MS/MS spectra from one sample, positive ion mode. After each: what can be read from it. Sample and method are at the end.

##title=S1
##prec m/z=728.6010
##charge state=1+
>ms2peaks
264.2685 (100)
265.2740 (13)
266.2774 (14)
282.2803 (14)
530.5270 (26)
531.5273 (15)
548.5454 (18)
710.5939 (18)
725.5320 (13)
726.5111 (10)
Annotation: HexCer 18:1;O2/18:0, C42H81NO8, [M+H]+; hexosylceramide by its class-specific fragments. It comes off at 12.1 min.
Fragment ions: 264.2685 = C18H34N+; 282.2803 = C18H36NO+; 530.5270 = C36H68NO+ (C6H14O7 lost); 710.5939 = C42H80NO7+ (H2O lost)

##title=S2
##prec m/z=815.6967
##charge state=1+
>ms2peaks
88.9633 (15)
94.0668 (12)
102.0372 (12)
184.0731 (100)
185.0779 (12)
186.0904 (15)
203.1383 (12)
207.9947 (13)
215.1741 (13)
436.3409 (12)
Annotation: Lipid: SM 42:1;O2 (C47H95N2O6P, [M+H]+). Sum composition; the individual chains are not resolved. It comes off at 8.2 min.
Fragment ions: 184.0731 = C5H15NO4P+; 186.0904 = C12H12NO+; 203.1383 = C9H19N2O3+; 215.1741 = C11H23N2O2+

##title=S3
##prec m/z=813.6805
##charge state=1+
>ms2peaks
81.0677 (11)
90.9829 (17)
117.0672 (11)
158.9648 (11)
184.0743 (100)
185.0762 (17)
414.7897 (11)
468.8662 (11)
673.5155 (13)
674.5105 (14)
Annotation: Level 3: SM 42:2;O2 | C47H93N2O6P | [M+H]+. Sum composition; the individual chains are not resolved. It comes off at 13.3 min.
Fragment ions: 184.0743 = C5H15NO4P+

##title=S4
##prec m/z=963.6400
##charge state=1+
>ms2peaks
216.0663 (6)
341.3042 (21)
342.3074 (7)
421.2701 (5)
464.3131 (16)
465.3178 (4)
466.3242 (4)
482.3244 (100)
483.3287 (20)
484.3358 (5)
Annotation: Composition C46H97N2O14P2+; not identified further. Class: Glycerophospholipids. Confidence 0.95. It comes off at 7.4 min.
Fragment ions: 216.0663 = C12H10NO3+; 341.3042 = C21H41O3+

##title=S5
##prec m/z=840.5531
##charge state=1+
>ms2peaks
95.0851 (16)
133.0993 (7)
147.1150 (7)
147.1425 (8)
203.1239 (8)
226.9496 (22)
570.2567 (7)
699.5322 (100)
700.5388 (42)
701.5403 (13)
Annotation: Fragments are those of a phosphatidylethanolamine. Mass fits PE 44:10, C49H78NO8P, as [M+H]+. Sum composition; the individual chains are not resolved. It comes off at 13.2 min.
Fragment ions: 95.0851 = C7H11+

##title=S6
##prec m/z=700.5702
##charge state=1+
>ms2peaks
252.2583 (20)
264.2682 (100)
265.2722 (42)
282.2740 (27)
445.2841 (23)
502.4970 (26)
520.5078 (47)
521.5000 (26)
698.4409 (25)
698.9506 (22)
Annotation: hexosylceramide; HexCer 18:1;O2/16:0; C40H77NO8; [M+H]+. Double-bond positions are not determined. It comes off at 11.0 min.
Fragment ions: 264.2682 = C18H34N+; 502.4970 = C34H64NO+ (C6H14O7 lost); 520.5078 = C34H66NO2+ (C6H12O6 lost)

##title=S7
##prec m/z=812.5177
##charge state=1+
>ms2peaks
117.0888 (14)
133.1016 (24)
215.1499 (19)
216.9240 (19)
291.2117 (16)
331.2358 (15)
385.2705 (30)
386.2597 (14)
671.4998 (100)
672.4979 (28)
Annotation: Precursor ion composition C47H75NO8P+; no structure assigned. It comes off at 10.4 min.
Fragment ions: 133.1016 = C10H13+; 291.2117 = C22H27+; 385.2705 = C18H42O6P+

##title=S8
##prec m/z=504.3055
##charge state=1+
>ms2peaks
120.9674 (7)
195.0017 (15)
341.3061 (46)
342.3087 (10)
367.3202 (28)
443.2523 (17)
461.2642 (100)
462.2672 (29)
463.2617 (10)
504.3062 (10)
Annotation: Composition C23H48NNaO7P+; not identified further. Class: Glycerophospholipids. Confidence 1.00. It comes off at 7.4 min.
Fragment ions: 195.0017 = C3H9NaO6P+; 341.3061 = C21H41O3+ (C2H7NNaO4P lost); 367.3202 = C21H44NaO3+ (C2H4NO4P lost); 443.2523 = C21H41NaO6P+ (C2H7NO lost); 461.2642 = C21H43NaO7P+ (C2H5N lost); 504.3062 = precursor

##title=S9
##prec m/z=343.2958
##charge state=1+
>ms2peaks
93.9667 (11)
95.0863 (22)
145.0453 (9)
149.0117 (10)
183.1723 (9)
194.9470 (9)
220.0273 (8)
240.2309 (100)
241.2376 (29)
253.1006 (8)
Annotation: Composition C19H39N2O3+; not identified further. Class: Carboxylic acids and derivatives. Confidence 0.99. It comes off at 5.5 min.
Fragment ions: 95.0863 = C7H11+; 240.2309 = C15H30NO+ (C4H9NO2 lost)

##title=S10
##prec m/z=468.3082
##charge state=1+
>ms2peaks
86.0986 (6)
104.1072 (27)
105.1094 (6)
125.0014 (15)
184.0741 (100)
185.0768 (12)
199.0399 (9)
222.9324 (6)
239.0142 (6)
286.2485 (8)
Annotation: Fragments are those of a lysophosphatidylcholine. Mass fits LPC 14:0, C22H46NO7P, as [M+H]+. The spectrum gives chain length, not branching or attachment site. It comes off at 6.2 min.
Fragment ions: 104.1072 = C5H14NO+; 184.0741 = C5H15NO4P+

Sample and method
Sample origin: Mus musculus
Mass spectrometer: maXis
Sample metadata: sex: female; health: healthy; extract: methanol-water (1:1); method: extraction methanol-water (1:1); C18 positive ESI; genotype: specific pathogen free
Title: 3D Germ Free and Specific Pathogen Free Mice
Keywords: mouse
